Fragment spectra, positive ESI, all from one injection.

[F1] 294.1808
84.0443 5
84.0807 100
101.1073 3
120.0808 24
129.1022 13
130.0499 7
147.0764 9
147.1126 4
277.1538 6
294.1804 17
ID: Level 3: related to the [M+H]+ ion of a known compound, NCCCCC(NC(=O)Cc1ccccc1)C(=O)O, with +CH3N (+29.0265 Da). Likely C15H23N3O3, observed as [M+H]+. The formula is firmer than the structure. Elutes at 1.1 min.

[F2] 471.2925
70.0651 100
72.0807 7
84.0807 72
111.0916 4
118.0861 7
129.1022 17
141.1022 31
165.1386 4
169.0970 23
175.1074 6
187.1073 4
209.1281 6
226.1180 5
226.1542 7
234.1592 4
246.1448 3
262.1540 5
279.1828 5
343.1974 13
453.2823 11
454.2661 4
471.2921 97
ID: Fragment formulas: 169.0970 C8H13N2O2+, 141.1022 C7H13N2O+, 84.0807 C5H10N+, 70.0651 C4H8N+. Likely formula C21H38N6O6 ([M+H]+, ion C21H39N6O6+). Estimated probability 0.99. Elutes at 1.2 min.
Candidates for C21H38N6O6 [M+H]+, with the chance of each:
CC(NC(=O)C1CCCN1C(=O)C(N)CCCCN)C(=O)NCC(=O)NC(C(=O)O)C(C)C (in silico) 17%
none of these 83%

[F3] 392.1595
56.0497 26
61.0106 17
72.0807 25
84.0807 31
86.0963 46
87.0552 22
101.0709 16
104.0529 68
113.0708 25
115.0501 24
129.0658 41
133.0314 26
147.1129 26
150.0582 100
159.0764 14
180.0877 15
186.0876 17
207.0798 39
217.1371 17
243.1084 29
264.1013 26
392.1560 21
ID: Likely formula C14H25N5O6S ([M+H]+, ion C14H26N5O6S+). Estimated probability 0.97. Elutes at 1.2 min.
Candidates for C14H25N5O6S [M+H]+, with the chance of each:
CSCCC(NC(=O)CNC(=O)CNC(=O)CNC(=O)C(C)N)C(=O)O (in silico) 21%
none of these 79%

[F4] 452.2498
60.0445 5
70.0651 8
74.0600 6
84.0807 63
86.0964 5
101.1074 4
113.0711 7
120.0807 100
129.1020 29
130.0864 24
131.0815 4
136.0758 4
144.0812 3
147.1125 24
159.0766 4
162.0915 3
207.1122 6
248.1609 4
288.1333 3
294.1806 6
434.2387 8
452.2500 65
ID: Likely formula C21H33N5O6 ([M+H]+, ion C21H34N5O6+). Likely class: Polypeptides. Estimated probability 0.98. Elutes at 1.2 min.
Candidates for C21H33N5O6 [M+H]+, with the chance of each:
CC(N)C(=O)NC(CO)C(=O)NC(Cc1ccccc1)C(=O)NC(CCCCN)C(=O)O (in silico) 22%
none of these 78%

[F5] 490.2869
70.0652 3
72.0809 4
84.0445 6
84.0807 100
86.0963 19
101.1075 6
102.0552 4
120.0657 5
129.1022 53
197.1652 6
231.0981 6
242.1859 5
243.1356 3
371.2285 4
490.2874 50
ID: Fragments: 231.0981 C9H15N2O5+, 197.1652 C11H21N2O+, 129.1022 C6H13N2O+, 101.1075 C5H13N2+, 86.0963 C5H12N+, 84.0807 C5H10N+. Likely formula C21H39N5O8 ([M+H]+, ion C21H40N5O8+). Estimated probability 0.97. Elutes at 1.2 min.

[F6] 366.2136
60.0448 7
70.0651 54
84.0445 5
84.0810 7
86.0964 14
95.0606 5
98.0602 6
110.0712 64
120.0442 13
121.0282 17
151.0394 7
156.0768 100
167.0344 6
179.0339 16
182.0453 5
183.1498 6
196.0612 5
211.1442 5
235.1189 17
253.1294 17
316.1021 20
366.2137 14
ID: Likely formula C17H27N5O4 ([M+H]+, ion C17H28N5O4+). Estimated probability 0.95. Elutes at 1.3 min.
Candidates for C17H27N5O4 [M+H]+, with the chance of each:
CC(C)CC(N)C(=O)N1CCCC1C(=O)NC(Cc1cnc[nH]1)C(=O)O 49%
CCC(C)C(N)C(=O)N1CCCC1C(=O)NC(Cc1cnc[nH]1)C(=O)O 6%
none of these 45%

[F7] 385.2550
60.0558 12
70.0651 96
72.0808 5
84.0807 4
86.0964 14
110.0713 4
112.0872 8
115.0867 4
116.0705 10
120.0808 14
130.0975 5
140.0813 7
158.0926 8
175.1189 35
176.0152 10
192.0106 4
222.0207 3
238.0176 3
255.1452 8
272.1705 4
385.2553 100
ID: Fragments: 175.1189 C6H15N4O2+, 70.0651 C4H8N+. Likely formula C17H32N6O4 ([M+H]+, ion C17H33N6O4+). Likely class: Polypeptides. Estimated probability 0.98. Elutes at 1.4 min.
Candidates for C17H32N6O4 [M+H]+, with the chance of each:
leucylprolylarginine, CC(C)CC(N)C(=O)N1CCCC1C(=O)NC(CCCN=C(N)N)C(=O)O 18%
Ile-Pro-Arg, CCC(C)C(N)C(=O)N1CCCC1C(=O)NC(CCCN=C(N)N)C(=O)O 12%
none of these 70%

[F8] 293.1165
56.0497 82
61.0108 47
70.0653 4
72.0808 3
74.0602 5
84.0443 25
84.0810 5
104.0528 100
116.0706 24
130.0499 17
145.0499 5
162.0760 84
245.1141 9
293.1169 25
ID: Assigned ions: 162.0760 C6H12NO4+, 104.0528 C4H10NS+, 56.0497 C3H6N+. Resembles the [M+H]+ spectrum of met-val (CSCCC(N)C(=O)NC(C(=O)O)C(C)C, m/z 249.1267); the precursor differs by +CO2. That gives C11H20N2O5S ([M+H]+). The scaffold is a hypothesis. Elutes at 1.4 min.

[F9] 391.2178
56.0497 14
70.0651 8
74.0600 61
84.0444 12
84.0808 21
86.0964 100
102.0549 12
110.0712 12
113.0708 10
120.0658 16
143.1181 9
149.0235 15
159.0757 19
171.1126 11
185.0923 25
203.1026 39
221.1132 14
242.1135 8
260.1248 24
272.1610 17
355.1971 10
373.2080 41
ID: Likely formula C16H30N4O7 ([M+H]+, ion C16H31N4O7+). Estimated probability 0.99. Elutes at 1.4 min.
Candidates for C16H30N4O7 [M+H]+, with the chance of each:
CC(C)CC(N)C(=O)NCC(=O)NC(C(=O)NC(C(=O)O)C(C)O)C(C)O (in silico) 13%
none of these 87%

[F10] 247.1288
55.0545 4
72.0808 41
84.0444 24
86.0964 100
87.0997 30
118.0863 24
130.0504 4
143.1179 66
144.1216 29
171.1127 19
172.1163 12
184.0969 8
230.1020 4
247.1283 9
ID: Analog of Gly-Ile (CCC(C)C(NC(=O)CN)C(=O)O); mass difference +58.0055, +C2H2O2. So [M+H]+ of C10H18N2O5. The formula is firmer than the structure. Elutes at 1.4 min.

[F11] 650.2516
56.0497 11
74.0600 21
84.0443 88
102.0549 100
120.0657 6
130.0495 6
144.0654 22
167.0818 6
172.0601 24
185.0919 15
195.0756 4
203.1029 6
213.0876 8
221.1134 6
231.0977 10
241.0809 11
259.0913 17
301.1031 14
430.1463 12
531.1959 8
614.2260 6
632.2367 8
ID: Likely formula C25H39N5O15 ([M+H]+, ion C25H40N5O15+). Estimated probability 0.99. Elutes at 1.4 min.
Candidates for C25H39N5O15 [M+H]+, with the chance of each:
CC(=O)NC(CCC(=O)O)C(=O)NC(CCC(=O)O)C(=O)NC(CCC(=O)O)C(=O)NC(C(=O)NC(C(=O)O)C(C)O)C(C)O (in silico) 19%
none of these 81%

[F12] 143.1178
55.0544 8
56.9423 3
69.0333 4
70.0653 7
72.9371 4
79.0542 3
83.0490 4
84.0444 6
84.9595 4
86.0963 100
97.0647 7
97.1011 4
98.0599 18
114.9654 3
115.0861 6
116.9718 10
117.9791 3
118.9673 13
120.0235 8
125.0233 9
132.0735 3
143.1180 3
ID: Main product ions: 98.0599 C5H8NO+, 86.0963 C5H12N+. Composition C7H15N2O+; not identified further. Possibly formed in the source. Estimated probability 0.99. Elutes at 1.5 min.

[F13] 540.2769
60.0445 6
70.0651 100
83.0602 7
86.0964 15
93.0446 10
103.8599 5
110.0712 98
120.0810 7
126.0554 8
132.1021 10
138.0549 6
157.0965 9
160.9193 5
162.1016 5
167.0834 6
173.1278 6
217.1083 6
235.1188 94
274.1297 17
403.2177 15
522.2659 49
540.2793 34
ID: Fragments: 235.1188 C11H15N4O2+, 110.0712 C5H8N3+, 70.0651 C4H8N+. Likely formula C23H37N7O8 ([M+H]+, ion C23H38N7O8+). Estimated probability 0.98. Elutes at 1.5 min.

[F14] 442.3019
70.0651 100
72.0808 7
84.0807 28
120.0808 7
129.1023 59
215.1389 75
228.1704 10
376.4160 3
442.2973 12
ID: Fragments: 215.1389 C10H19N2O3+, 129.1023 C6H13N2O+, 84.0807 C5H10N+, 70.0651 C4H8N+. Likely formula C21H39N5O5 ([M+H]+, ion C21H40N5O5+). Estimated probability 0.99. Elutes at 1.5 min.
Candidates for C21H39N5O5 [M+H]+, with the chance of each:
CC(C)C(NC(=O)C1CCCN1C(=O)C(NC(=O)C(N)CCCCN)C(C)C)C(=O)O (in silico) 19%
none of these 81%

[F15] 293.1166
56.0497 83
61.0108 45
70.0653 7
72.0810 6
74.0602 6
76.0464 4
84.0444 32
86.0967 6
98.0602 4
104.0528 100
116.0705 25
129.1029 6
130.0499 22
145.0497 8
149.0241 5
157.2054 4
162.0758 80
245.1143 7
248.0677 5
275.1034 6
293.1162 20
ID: Peaks explained: 162.0758 C6H12NO4+, 116.0705 C5H10NO2+, 104.0528 C4H10NS+, 84.0444 C4H6NO+, 61.0108 C2H5S+, 56.0497 C3H6N+. Likely formula C11H20N2O5S ([M+H]+, ion C11H21N2O5S+). Estimated probability 1.00. Elutes at 1.8 min.

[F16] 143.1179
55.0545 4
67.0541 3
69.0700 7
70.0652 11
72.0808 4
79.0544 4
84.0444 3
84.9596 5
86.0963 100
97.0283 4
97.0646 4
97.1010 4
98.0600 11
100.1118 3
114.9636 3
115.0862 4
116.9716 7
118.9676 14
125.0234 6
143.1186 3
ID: Fragments: 98.0600 C5H8NO+, 86.0963 C5H12N+. Composition C7H15N2O+; not identified further. Possibly formed in the source. Estimated probability 0.99. Elutes at 1.9 min.

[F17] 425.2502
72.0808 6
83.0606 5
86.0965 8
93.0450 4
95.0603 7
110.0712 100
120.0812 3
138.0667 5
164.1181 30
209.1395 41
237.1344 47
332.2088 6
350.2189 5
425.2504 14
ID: Likely formula C19H32N6O5 ([M+H]+, ion C19H33N6O5+). Estimated probability 1.00. Elutes at 1.9 min.
Candidates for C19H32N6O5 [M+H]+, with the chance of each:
CC(C)CC(NC(=O)C(NC(=O)C(N)Cc1cnc[nH]1)C(C)C)C(=O)NCC(=O)O (in silico) 14%
CCC(C)C(NC(=O)C(NC(=O)C(N)Cc1cnc[nH]1)C(C)C)C(=O)NCC(=O)O (in silico) 5%
none of these 81%

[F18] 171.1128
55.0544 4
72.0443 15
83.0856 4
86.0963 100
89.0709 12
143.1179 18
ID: Composition C8H15N2O2+; not identified further. Estimated probability 1.00. Elutes at 1.9 min.

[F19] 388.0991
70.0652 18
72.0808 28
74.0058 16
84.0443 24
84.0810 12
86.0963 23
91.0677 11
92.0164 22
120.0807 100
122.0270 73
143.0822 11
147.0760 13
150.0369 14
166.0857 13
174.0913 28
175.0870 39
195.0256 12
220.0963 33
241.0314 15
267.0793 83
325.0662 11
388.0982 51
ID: Likely formula C15H21N3O5S2 ([M+H]+, ion C15H22N3O5S2+). Estimated probability 0.97. Elutes at 2.3 min.
Candidates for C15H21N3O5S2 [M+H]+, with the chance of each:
NC(CSSCC(N)C(=O)NC(Cc1ccccc1)C(=O)O)C(=O)O (in silico) 19%
none of these 81%

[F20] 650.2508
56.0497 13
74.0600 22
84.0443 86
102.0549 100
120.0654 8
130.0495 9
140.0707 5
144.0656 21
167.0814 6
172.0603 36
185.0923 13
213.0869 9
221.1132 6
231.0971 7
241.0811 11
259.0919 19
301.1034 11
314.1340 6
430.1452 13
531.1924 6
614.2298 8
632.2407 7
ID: Likely formula C25H39N5O15 ([M+H]+, ion C25H40N5O15+). Estimated probability 0.99. Elutes at 2.3 min.
Candidates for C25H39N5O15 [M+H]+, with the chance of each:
CC(=O)NC(CCC(=O)O)C(=O)NC(CCC(=O)O)C(=O)NC(CCC(=O)O)C(=O)NC(C(=O)NC(C(=O)O)C(C)O)C(C)O (in silico) 19%
none of these 81%

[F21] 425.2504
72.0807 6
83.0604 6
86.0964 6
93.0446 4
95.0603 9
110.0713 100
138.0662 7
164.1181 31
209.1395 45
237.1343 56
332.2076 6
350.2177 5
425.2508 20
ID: Fragments: 237.1343 C11H17N4O2+, 209.1395 C10H17N4O+, 164.1181 C9H14N3+, 110.0713 C5H8N3+. Likely formula C19H32N6O5 ([M+H]+, ion C19H33N6O5+). Estimated probability 1.00. Elutes at 2.3 min.
Candidates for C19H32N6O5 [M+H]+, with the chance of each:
CC(C)CC(NC(=O)C(NC(=O)C(N)Cc1cnc[nH]1)C(C)C)C(=O)NCC(=O)O (in silico) 14%
CCC(C)C(NC(=O)C(NC(=O)C(N)Cc1cnc[nH]1)C(C)C)C(=O)NCC(=O)O (in silico) 5%
none of these 81%

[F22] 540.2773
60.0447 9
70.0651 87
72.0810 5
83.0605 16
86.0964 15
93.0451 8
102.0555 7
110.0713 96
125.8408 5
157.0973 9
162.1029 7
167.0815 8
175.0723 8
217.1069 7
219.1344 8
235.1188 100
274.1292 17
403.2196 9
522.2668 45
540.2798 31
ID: Likely formula C23H37N7O8 ([M+H]+, ion C23H38N7O8+). Estimated probability 0.99. Elutes at 2.3 min.

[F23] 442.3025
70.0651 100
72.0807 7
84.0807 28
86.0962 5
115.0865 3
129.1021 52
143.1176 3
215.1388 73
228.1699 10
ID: Likely formula C21H39N5O5 ([M+H]+, ion C21H40N5O5+). Estimated probability 0.99. Elutes at 2.4 min.
Candidates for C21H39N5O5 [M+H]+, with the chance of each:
CC(C)C(NC(=O)C1CCCN1C(=O)C(NC(=O)C(N)CCCCN)C(C)C)C(=O)O (in silico) 19%
none of these 81%

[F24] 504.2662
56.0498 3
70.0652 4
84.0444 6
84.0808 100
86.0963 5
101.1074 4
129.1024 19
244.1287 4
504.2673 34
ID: Composition C21H38N5O9+; not identified further. Estimated probability 0.98. Elutes at 2.4 min.

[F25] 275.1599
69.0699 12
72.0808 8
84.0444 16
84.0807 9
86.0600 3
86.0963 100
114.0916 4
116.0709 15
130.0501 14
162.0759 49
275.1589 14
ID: Fragments: 162.0759 C6H12NO4+, 116.0709 C5H10NO2+, 86.0963 C5H12N+, 84.0444 C4H6NO+. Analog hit: Leu-Glu | CC(C)CC(N)C(=O)NC(CCC(=O)O)C(=O)O | [M+H]+ | delta +14.0157 | +CH2. Ion C12H23N2O5+, neutral C12H22N2O5. Most simply one more CH2 (methylated form or homolog), position undetermined. Treat the relationship as a lead only. Elutes at 2.8 min.

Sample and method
Source: Mus musculus
Mass spectrometer: Q Exactive
Study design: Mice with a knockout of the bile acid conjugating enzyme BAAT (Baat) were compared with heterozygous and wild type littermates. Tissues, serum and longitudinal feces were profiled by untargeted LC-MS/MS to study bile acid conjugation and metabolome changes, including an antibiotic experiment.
Material: feces
Genotype: Baat knockout
Extract: 70% methanol
Title: BAAT knockout mouse metabolome
